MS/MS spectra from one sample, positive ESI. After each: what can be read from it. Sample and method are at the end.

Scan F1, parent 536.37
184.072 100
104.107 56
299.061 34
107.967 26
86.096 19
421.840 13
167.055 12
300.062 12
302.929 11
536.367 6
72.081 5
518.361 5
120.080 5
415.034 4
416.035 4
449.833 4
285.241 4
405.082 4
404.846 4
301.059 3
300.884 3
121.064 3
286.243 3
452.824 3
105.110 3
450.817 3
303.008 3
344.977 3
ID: Lipid: LPC 19:1 (C27H54NO7P, [M+H]+). Observed at 776 s.
Annotated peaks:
536.367: precursor
518.361: C27H53NO6P+ loss of H2O
120.080: C8H10N+
104.107: C5H14NO+
86.096: C5H12N+
72.081: C4H10N+

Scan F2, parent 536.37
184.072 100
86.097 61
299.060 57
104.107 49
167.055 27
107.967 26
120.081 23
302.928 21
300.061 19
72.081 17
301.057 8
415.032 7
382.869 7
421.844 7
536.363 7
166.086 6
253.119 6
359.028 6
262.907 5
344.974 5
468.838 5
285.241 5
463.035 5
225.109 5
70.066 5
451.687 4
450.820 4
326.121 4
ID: LPC 19:1, C27H54NO7P, [M+H]+; lysophosphatidylcholine by its class-specific fragments. Observed at 753 s.
Annotated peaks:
166.086: C9H12NO2+
120.081: C8H10N+
104.107: C5H14NO+
86.097: C5H12N+
72.081: C4H10N+
70.066: C4H8N+

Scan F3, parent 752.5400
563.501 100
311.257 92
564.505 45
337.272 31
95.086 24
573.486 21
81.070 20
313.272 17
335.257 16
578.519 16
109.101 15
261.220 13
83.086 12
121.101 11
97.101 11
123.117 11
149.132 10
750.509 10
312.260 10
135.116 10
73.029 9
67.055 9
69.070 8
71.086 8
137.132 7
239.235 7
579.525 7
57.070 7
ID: PG 33:1, C39H75O10P, [M+NH4]+; phosphatidylglycerol (or its isomer BMP) by its class-specific fragments. Observed at 1022 s.
Annotated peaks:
149.132: C11H17+
137.132: C10H17+
135.116: C10H15+
123.117: C9H15+
121.101: C9H13+
109.101: C8H13+
97.101: C7H13+
95.086: C7H11+
83.086: C6H11+
81.070: C6H9+
73.029: C3H5O2+
71.086: C5H11+
69.070: C5H9+
67.055: C5H7+
57.070: C4H9+

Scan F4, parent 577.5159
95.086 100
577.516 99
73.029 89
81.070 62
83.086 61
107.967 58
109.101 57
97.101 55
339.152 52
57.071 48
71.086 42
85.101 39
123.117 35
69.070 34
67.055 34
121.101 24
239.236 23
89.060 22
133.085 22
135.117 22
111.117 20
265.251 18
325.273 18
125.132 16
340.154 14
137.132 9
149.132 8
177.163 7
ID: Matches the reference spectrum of DG 34:1: C37H70O5, ion [M+H-H2O]+. Only the total of carbons and double bonds is known. Observed at 946 s.
Annotated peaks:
577.516: precursor
137.132: C10H17+
135.117: C10H15+
125.132: C9H17+
123.117: C9H15+
121.101: C9H13+
111.117: C8H15+
109.101: C8H13+
97.101: C7H13+
95.086: C7H11+
85.101: C6H13+
83.086: C6H11+
81.070: C6H9+
73.029: C3H5O2+
71.086: C5H11+
69.070: C5H9+
67.055: C5H7+
57.071: C4H9+

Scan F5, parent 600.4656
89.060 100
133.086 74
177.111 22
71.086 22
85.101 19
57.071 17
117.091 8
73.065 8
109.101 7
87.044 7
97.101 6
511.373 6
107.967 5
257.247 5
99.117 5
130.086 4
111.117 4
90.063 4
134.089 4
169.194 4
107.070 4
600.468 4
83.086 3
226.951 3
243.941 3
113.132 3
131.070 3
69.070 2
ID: [M+NH4]+, C30H62O10, C(COCCOCCO)OCCOCCOCCOCCOCCOCCOCCCCCCCCCCCC, Polidocanol [level 2] Branching and double-bond position are not determined by this spectrum. Observed at 1208 s.
Annotated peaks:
600.468: precursor
133.086: C6H13O3+
131.070: C6H11O3+
117.091: C6H13O2+
113.132: C8H17+
111.117: C8H15+
107.070: C4H11O3+
99.117: C7H15+
97.101: C7H13+
89.060: C4H9O2+
87.044: C4H7O2+
85.101: C6H13+
83.086: C6H11+
73.065: C4H9O+
71.086: C5H11+
69.070: C5H9+
57.071: C4H9+

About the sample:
Sample origin: Nostoc punctiforme
Acquired on: Q Exactive
Preparation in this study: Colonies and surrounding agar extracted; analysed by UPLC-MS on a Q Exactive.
Genotype: wild type
Strain: ATCC 29133 (PCC 73102)
Extract: agar surrounding colonies
Data set: Nostoc punctiforme ATCC 29133
